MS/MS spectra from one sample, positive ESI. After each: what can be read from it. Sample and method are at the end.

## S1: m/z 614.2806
very strong [>60%]: m/z 451.196 [C23H31O9+ (loss of C6H13NO4)] 193.049 [C10H9O4+]
strong [25-60%]: m/z 579.242 [C29H39O12+ (loss of H2O + NH3)] 452.200 237.076 [C12H13O5+] 173.081 [C8H13O4+] 155.070 [C8H11O3+] 149.023 [C8H5O3+]
medium [5-25%]: m/z 580.250 [C29H40O12+•] 407.168 [C21H27O8+] 365.123 [C18H21O8+] 279.123 [C15H19O5+] 261.111 [C15H17O4+] 255.086 [C12H15O6+] 235.096 [C13H15O4+] 217.086 [C13H13O3+] 215.128 [C11H19O4+] 194.053 129.055 [C6H9O3+] 111.044 [C6H7O2+] 101.060 [C5H9O2+] 69.070 [C5H9+]
Interpretation: Likely formula C29H40O13 ([M+NH4]+, ion C29H44NO13+). (p = 0.97). Observed at 1571 s.

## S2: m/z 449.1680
very strong [>60%]: m/z 449.168 [C23H26N2NaO6+ precursor]
strong [25-60%]: m/z 335.139 [C20H19N2O3+ (loss of C3H7NaO3)]
medium [5-25%]: m/z 238.070 [C11H12NO5+]
weak [<5%]: m/z 419.157 [C22H24N2NaO5+ (loss of CH2O)] 409.171 249.234 244.204 223.049 178.868 170.805 149.021 [C6H6NaO3+] 120.982 119.086 [C9H11+] 80.948
Interpretation: Likely formula C23H26N2O6 ([M+Na]+, ion C23H26N2NaO6+). Another ion of the same compound would help confirm this. (p = 0.90). Observed at 1593 s.

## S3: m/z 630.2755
very strong [>60%]: m/z 237.076 [C12H13O5+] 193.049 [C10H9O4+] 187.096 [C9H15O4+] 155.070 [C8H11O3+]
strong [25-60%]: m/z 111.044 [C6H7O2+]
medium [5-25%]: m/z 595.237 [C29H39O13+ (loss of H2O + NH3)] 581.226 [C28H37O13+ (loss of CH7NO)] 453.178 [C22H29O10+ (loss of C7H15NO4)] 409.150 [C20H25O9+] 365.122 [C18H21O8+] 249.134 [C11H21O6+] 238.079 217.107 [C10H17O5+] 194.053 188.100 161.081 [C7H13O4+] 156.074 149.023 [C8H5O3+] 143.070 [C7H11O3+] 129.055 [C6H9O3+] 115.075 [C6H11O2+] 83.049 [C5H7O+]
Interpretation: Likely formula C29H40O14 ([M+NH4]+, ion C29H44NO14+). (p = 0.94). Observed at 1534 s.

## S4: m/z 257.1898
very strong [>60%]: m/z 257.190 [C18H25O+ precursor]
strong [25-60%]: m/z 121.101 [C9H13+ (loss of C9H12O)]
medium [5-25%]: m/z 239.180 [C18H23+ (loss of H2O)] 237.185 215.178 [C16H23+ (loss of C2H2O)] 213.164 [C16H21+ (loss of C2H4O)] 201.127 [C14H17O+ (loss of C4H8)] 199.148 [C15H19+ (loss of C3H6O)] 197.132 [C15H17+ (loss of C3H8O)] 183.117 [C14H15+ (loss of C4H10O)] 173.132 [C13H17+ (loss of C5H8O)] 159.117 [C12H15+ (loss of C6H10O)] 157.101 [C12H13+ (loss of C6H12O)] 145.101 [C11H13+ (loss of C7H12O)] 135.080 [C9H11O+ (loss of C9H14)] 133.101 [C10H13+ (loss of C8H12O)] 119.085 [C9H11+ (loss of C9H14O)] 109.101 [C8H13+ (loss of C10H12O)] 107.086 [C8H11+ (loss of C10H14O)] 105.070 [C8H9+ (loss of C10H16O)] 95.086 [C7H11+ (loss of C11H14O)] 93.070 [C7H9+ (loss of C11H16O)]
Interpretation: The ion is C18H25O+. (p = 1.00). Observed at 1494 s.

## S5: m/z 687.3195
very strong [>60%]: m/z 687.319 [C31H52NaO15+ precursor]
medium [5-25%]: m/z 453.209 [C21H34NaO9+] 427.193 [C19H32NaO9+]
weak [<5%]: m/z 561.529 497.237 471.219 [C21H36NaO10+] 428.199 283.116 [C12H20NaO6+] 257.100 [C10H18NaO6+] 173.081 [C8H13O4+] 155.071 [C8H11O3+] 111.044 [C6H7O2+]
Interpretation: Likely formula C31H52O15 ([M+Na]+, ion C31H52NaO15+). Another ion of the same compound would help confirm this. (p = 0.91). Observed at 1483 s.

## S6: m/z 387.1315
very strong [>60%]: m/z 387.132 [C23H19N2O4+ precursor]
medium [5-25%]: m/z 371.227 149.024 [C8H5O3+] 133.086 89.060 75.044 [C3H7O2+]
weak [<5%]: m/z 229.097 [C13H13N2O2+ (loss of C10H6O2)] 192.779 174.091 [C11H12NO+] 130.983 105.070 [C8H9+] 87.044 [C4H7O2+] 55.055 [C4H7+]
Interpretation: The ion is C23H19N2O4+. Possibly formed in the source. (p = 0.96). Observed at 1498 s.

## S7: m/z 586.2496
very strong [>60%]: m/z 207.065 [C11H11O4+]
medium [5-25%]: m/z 441.177 [C21H29O10+ (loss of C6H11NO3)] 379.139 [C19H23O8+] 321.160 217.107 [C10H17O5+] 208.069 173.081 [C8H13O4+] 163.039 [C9H7O3+] 155.070 [C8H11O3+] 111.044 [C6H7O2+]
weak [<5%]: m/z 584.309 569.221 389.180 387.188 386.187 380.141 322.162 218.110 129.055 83.049
Interpretation: Likely formula C27H36O13 ([M+NH4]+, ion C27H40NO13+). (p = 0.98). Observed at 1550 s.

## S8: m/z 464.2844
very strong [>60%]: m/z 429.248 [C22H37O8+ (loss of H2O + NH3)] 215.128 [C11H19O4+]
strong [25-60%]: m/z 129.055 [C6H9O3+] 111.044 [C6H7O2+] 101.060 [C5H9O2+]
medium [5-25%]: m/z 447.259 [C22H39O9+ (loss of NH3)] 430.252 301.201 [C16H29O5+ (loss of C6H13NO4)] 216.131 147.065 [C6H11O4+] 83.049 [C5H7O+] 69.070 [C5H9+] 55.055 [C4H7+]
weak [<5%]: m/z 448.260 319.211 302.203 295.179 233.138 197.117 [C11H17O3+] 179.106 130.058 112.048
Interpretation: Likely formula C22H38O9 ([M+NH4]+, ion C22H42NO9+). (p = 0.97). Observed at 1476 s.

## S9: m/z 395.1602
very strong [>60%]: m/z 381.143 [C21H21N2O5+ (loss of CH2)]
strong [25-60%]: m/z 382.147
medium [5-25%]: m/z 393.181 380.172 376.260 363.132 335.138 [C20H19N2O3+ (loss of C2H4O2)] 281.165 [C18H21N2O+ (loss of C4H2O4)] 238.110 227.118 [C14H15N2O+ (loss of C8H8O4)] 174.091 [C11H12NO+]
weak [<5%]: m/z 377.262 365.186 364.136 349.154 307.144 306.099 279.149 251.118 239.116 237.102 212.094
Interpretation: Likely formula C22H22N2O5 ([M+H]+, ion C22H23N2O5+). (p = 0.91). Observed at 1559 s.

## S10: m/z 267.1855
very strong [>60%]: m/z 267.185 [C18H23N2+ precursor]
strong [25-60%]: m/z 183.092 [C12H11N2+ (loss of C6H12)] 166.065 [C12H8N+ (loss of C6H15N)]
medium [5-25%]: m/z 211.123 [C14H15N2+ (loss of C4H8)] 184.097 167.071 73.029
weak [<5%]: m/z 253.169 225.110 210.114 195.122 185.107 [C12H13N2+ (loss of C6H10)] 182.083 133.086 107.086 95.086 93.070 [C7H9+ (loss of C11H14N2)] 89.060 85.102 [C6H13+ (loss of C12H10N2)] 81.070 67.055 57.070
Interpretation: The ion is C18H23N2+. (p = 1.00). Observed at 1506 s.
Candidates for C18H22N2 [M+H]+, with the chance of each: CC(C)CC(C)N=C1C=CC(=Nc2ccccc2)C=C1: 0.29; CCC(C)C(C)N=C1C=CC(=Nc2ccccc2)C=C1: 0.04; not listed: 0.67

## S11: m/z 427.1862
very strong [>60%]: m/z 229.097 [C13H13N2O2+ (loss of C10H14O4)]
medium [5-25%]: m/z 427.185 [C23H27N2O6+ precursor] 395.160 [C22H23N2O5+ (loss of CH4O)] 230.100 201.102 [C12H13N2O+] 174.091 [C11H12NO+]
weak [<5%]: m/z 425.169 396.163 363.134 217.096 214.074 200.071 [C12H10NO2+] 199.086 184.075 179.070 [C10H11O3+] 151.075 147.044 123.080 119.049 91.054
Interpretation: Likely formula C23H26N2O6 ([M+H]+, ion C23H27N2O6+). (p = 0.96). Observed at 1592 s.

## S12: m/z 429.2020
very strong [>60%]: m/z 188.071 [C11H10NO2+]
strong [25-60%]: m/z 254.139 [C13H20NO4+ (loss of C10H9NO2)]
medium [5-25%]: m/z 429.202 [C23H29N2O6+ precursor] 387.131 255.142 222.113 [C12H16NO3+] 189.074 138.091 [C8H12NO+]
weak [<5%]: m/z 414.214 388.133 355.102 229.097 [C13H13N2O2+] 223.115 207.064 174.092 168.102 [C9H14NO2+] 163.039 160.075 155.070 136.076 [C8H10NO+] 110.096 85.029
Interpretation: Likely formula C23H28N2O6 ([M+H]+, ion C23H29N2O6+). (p = 0.94). Observed at 1545 s.

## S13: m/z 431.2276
very strong [>60%]: m/z 431.227 [C21H35O9+ precursor] 173.081 [C8H13O4+] 155.070 [C8H11O3+]
strong [25-60%]: m/z 217.107 [C10H17O5+] 111.044 [C6H7O2+]
medium [5-25%]: m/z 345.153 [C16H25O8+ (loss of C5H10O)] 299.139 215.082 208.068 179.106 [C11H15O2+] 156.074 133.086 [C6H13O3+] 129.055 [C6H9O3+] 127.075 [C7H11O2+] 112.047 101.060 [C5H9O2+] 89.060 [C4H9O2+] 83.049 [C5H7O+] 69.070 [C5H9+] 55.055 [C4H7+]
weak [<5%]: m/z 415.255 241.143 [C13H21O4+ (loss of C8H14O5)]
Interpretation: The ion is C21H35O9+. Another ion of the same compound would help confirm this. (p = 0.95). Observed at 1529 s.

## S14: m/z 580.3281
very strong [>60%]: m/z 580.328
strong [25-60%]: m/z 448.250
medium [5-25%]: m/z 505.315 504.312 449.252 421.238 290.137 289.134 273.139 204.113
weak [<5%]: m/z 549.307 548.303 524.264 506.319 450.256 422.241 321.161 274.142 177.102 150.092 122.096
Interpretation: Unassigned. Observed at 1578 s.

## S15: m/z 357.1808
very strong [>60%]: m/z 283.144 [C17H19N2O2+ (loss of C3H6O2)] 174.091 [C11H12NO+ (loss of C9H13NO3)]
strong [25-60%]: m/z 357.180 [C20H25N2O4+ precursor]
medium [5-25%]: m/z 284.147 229.097 [C13H13N2O2+ (loss of C7H12O2)] 175.094 89.060 73.029 [C3H5O2+]
weak [<5%]: m/z 268.120 267.112 198.112 159.068 133.086
Interpretation: Likely formula C20H24N2O4 ([M+H]+, ion C20H25N2O4+). (p = 0.91). Observed at 1540 s.

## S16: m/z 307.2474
very strong [>60%]: m/z 59.050 [C3H7O+]
medium [5-25%]: m/z 307.248 [C16H35O5+ precursor] 173.154 [C10H21O2+ (loss of C6H14O3)] 117.091 [C6H13O2+ (loss of C10H22O3)] 115.112 [C7H15O+ (loss of C9H20O4)] 57.070 [C4H9+]
weak [<5%]: m/z 60.053
Interpretation: The ion is C16H35O5+. (p = 1.00). Observed at 1481 s.

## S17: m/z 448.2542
very strong [>60%]: m/z 431.227 [C21H35O9+ (loss of NH3)]
strong [25-60%]: m/z 217.107 [C10H17O5+] 173.081 [C8H13O4+] 155.070 [C8H11O3+] 111.044 [C6H7O2+]
medium [5-25%]: m/z 432.231 129.055 [C6H9O3+] 101.060 [C5H9O2+] 83.049 [C5H7O+] 69.070 [C5H9+]
weak [<5%]: m/z 448.255 [C21H38NO9+ precursor] 433.231 345.153 [C16H25O8+ (loss of C5H13NO)] 241.144 218.110 199.097 197.117 179.107 174.084 156.073 127.075 55.055
Interpretation: Likely formula C21H34O9 ([M+NH4]+, ion C21H38NO9+). (p = 0.95). Observed at 1528 s.

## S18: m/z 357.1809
very strong [>60%]: m/z 283.144 [C17H19N2O2+ (loss of C3H6O2)]
strong [25-60%]: m/z 357.180 [C20H25N2O4+ precursor] 174.091 [C11H12NO+ (loss of C9H13NO3)]
medium [5-25%]: m/z 284.147 175.094
weak [<5%]: m/z 314.138 268.118 267.113 255.111 213.103 198.112 [C10H16NO3+ (loss of C10H9NO)] 89.060 73.029 [C3H5O2+]
Interpretation: Likely formula C20H24N2O4 ([M+H]+, ion C20H25N2O4+). (p = 0.92). Observed at 1583 s.

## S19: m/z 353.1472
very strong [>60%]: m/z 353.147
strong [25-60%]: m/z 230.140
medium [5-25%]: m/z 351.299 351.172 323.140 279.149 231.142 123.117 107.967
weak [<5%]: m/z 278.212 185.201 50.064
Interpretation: No annotation. Observed at 1515 s.

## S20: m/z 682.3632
very strong [>60%]: m/z 217.107 [C10H17O5+] 173.081 [C8H13O4+] 155.070 [C8H11O3+] 111.044 [C6H7O2+]
strong [25-60%]: m/z 647.327 [C31H51O14+ (loss of H2O + NH3)] 431.227 [C21H35O9+] 215.128 [C11H19O4+] 129.055 [C6H9O3+]
medium [5-25%]: m/z 648.329 559.273 433.207 [C20H33O10+] 432.231 389.181 [C18H29O9+] 387.200 [C19H31O8+] 261.133 [C12H21O6+] 218.111 174.084 156.073 147.065 [C6H11O4+] 101.060 [C5H9O2+] 83.049 [C5H7O+] 69.070 [C5H9+]
Interpretation: Likely formula C31H52O15 ([M+NH4]+, ion C31H56NO15+). (p = 0.98). Observed at 1478 s.

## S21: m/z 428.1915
very strong [>60%]: m/z 207.065 [C11H11O4+]
strong [25-60%]: m/z 187.096 [C9H15O4+] 163.039 [C9H7O3+]
medium [5-25%]: m/z 269.102 [C13H17O6+ (loss of C7H13NO3)] 208.069 155.070 [C8H11O3+] 115.075 [C6H11O2+] 111.044 [C6H7O2+]
weak [<5%]: m/z 411.161 397.147 379.137 361.128 229.097 188.100 164.042 161.081 143.070 129.054 [C6H9O3+] 83.049 73.065 55.055
Interpretation: Likely formula C20H26O9 ([M+NH4]+, ion C20H30NO9+). (p = 0.98). Observed at 1535 s.

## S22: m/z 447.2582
very strong [>60%]: m/z 429.249 [C22H37O8+ (loss of H2O)] 215.128 [C11H19O4+]
strong [25-60%]: m/z 147.065 [C6H11O4+] 129.055 [C6H9O3+] 111.044 [C6H7O2+] 101.060 [C5H9O2+] 69.070 [C5H9+]
medium [5-25%]: m/z 430.251 411.227 301.201 [C16H29O5+ (loss of C6H10O4)] 230.100 229.097 216.130 197.117 [C11H17O3+] 174.091 83.049 [C5H7O+] 55.055 [C4H7+]
weak [<5%]: m/z 447.258 [C22H39O9+ precursor] 445.157 431.250 130.058 102.063
Interpretation: Likely formula C22H38O9 ([M+H]+, ion C22H39O9+). Likely class: Carboxylic acids and derivatives. (p = 0.92). Observed at 1478 s.

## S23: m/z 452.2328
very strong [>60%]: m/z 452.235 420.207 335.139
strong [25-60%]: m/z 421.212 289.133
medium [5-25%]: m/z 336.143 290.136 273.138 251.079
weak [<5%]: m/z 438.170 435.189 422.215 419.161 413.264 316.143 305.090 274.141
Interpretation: Not annotated. Observed at 1595 s.

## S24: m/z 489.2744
very strong [>60%]: m/z 489.275 [C30H37N2O4+ precursor]
strong [25-60%]: m/z 264.138 [C18H18NO+]
medium [5-25%]: m/z 398.219 [C23H30N2O4+•] 397.212 [C23H29N2O4+ (loss of C7H8)] 383.197 [C22H27N2O4+ (loss of C8H10)] 328.154 [C19H22NO4+ (loss of C11H15N)] 265.141 238.143 [C13H20NO3+] 214.110 [C13H14N2O+•] 174.128 [C12H16N+] 117.070 [C9H9+] 91.054 [C7H7+]
weak [<5%]: m/z 399.223 255.149 [C16H19N2O+] 249.115 248.107 [C17H14NO+] 226.144 [C12H20NO3+] 186.092 [C12H12NO+] 174.091 [C11H12NO+] 160.076 [C10H10NO+] 134.096 [C9H12N+] 89.060
Interpretation: Likely formula C30H36N2O4 ([M+H]+, ion C30H37N2O4+). (p = 0.91). Observed at 1605 s.
Candidates for C30H36N2O4 [M+H]+, with the chance of each: CCC1CN2CCc3c(n(Cc4ccccc4)c4cccc(OC)c34)C2CC1C(=COC)C(=O)OC: 0.15; not listed: 0.85

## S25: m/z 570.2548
very strong [>60%]: m/z 407.170 [C21H27O8+ (loss of C6H13NO4)] 193.049 [C10H9O4+]
strong [25-60%]: m/z 535.217 [C27H35O11+ (loss of H2O + NH3)] 173.081 [C8H13O4+] 149.023 [C8H5O3+]
medium [5-25%]: m/z 536.221 408.173 279.123 [C15H19O5+] 261.112 [C15H17O4+] 235.096 [C13H15O4+] 217.085 [C13H13O3+] 215.127 [C11H19O4+] 194.053 155.070 [C8H11O3+] 129.055 [C6H9O3+] 111.044 [C6H7O2+] 101.060 [C5H9O2+] 69.070 [C5H9+]
weak [<5%]: m/z 537.218 174.084 83.049 [C5H7O+] 55.055
Interpretation: Likely formula C27H36O12 ([M+NH4]+, ion C27H40NO12+). (p = 0.96). Observed at 1570 s.

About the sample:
Organism or sample type: Mitragyna speciosa
Instrument: Q Exactive Plus
Material: leaf
Strain: red vein
Method: positive mode, Q Exactive Plus
Study: Mitragyna speciosa alkaloid fraction from MeOH crude extract
